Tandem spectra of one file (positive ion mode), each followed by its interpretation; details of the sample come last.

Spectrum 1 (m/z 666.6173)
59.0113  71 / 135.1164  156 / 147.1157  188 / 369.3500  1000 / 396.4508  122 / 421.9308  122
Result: Lipid: CE 18:2 (C45H76O2, [M+NH4]+).
Assigned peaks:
- 369.3500 = C27H45+
- 147.1157 = C11H15+
- 135.1164 = C10H15+

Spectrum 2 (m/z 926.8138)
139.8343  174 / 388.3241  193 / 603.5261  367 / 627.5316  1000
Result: Likely formula C59H104O6 ([M+NH4]+, ion C59H108NO6+). Class: Glycerolipids. Estimated probability 0.94.
Assigned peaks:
- 627.5316 = C41H71O4+

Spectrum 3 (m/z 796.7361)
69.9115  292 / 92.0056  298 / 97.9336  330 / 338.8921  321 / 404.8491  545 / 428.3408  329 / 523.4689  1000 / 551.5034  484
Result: Level 3: TG 46:0 | C49H94O6 | [M+NH4]+.
Assigned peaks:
- 551.5034 = C35H67O4+
- 523.4689 = C33H63O4+

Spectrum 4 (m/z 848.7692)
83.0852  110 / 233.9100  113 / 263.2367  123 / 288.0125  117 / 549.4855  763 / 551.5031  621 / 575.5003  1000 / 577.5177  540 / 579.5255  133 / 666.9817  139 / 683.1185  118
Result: [M+NH4]+ of TG 50:2, C53H98O6 (rule-based lipid annotation). Sum composition; the individual chains are not resolved.
Assigned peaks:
- 577.5177 = C37H69O4+
- 575.5003 = C37H67O4+
- 551.5031 = C35H67O4+
- 549.4855 = C35H65O4+
- 263.2367 = C18H31O+
- 83.0852 = C6H11+

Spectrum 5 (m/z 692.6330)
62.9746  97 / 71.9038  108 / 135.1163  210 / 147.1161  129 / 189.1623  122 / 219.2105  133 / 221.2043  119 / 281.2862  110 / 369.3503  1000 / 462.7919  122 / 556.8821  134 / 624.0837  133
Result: cholesteryl ester; CE 20:3; C47H78O2; [M+NH4]+. Double-bond position and branching are not determined.
Assigned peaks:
- 369.3503 = C27H45+
- 219.2105 = C16H27+
- 189.1623 = C14H21+
- 147.1161 = C11H15+
- 135.1163 = C10H15+

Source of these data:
Sample origin: Homo sapiens
Mass spectrometer: Thermo Q Exactive Orbitrap
Strain: CWR22res
Extract: butanol-methanol 1:1
Genotype: empty vector control
Material: prostate cancer cells
This injection: condition: CWR22res_EV; chromatography: Reversed phase; Acquity CSH C18 (100 x 2.1mm, 1.7um)
Dataset: THEM6-mediated lipid remodelling sustains stress resistance in cancer (Part 3)
Accession: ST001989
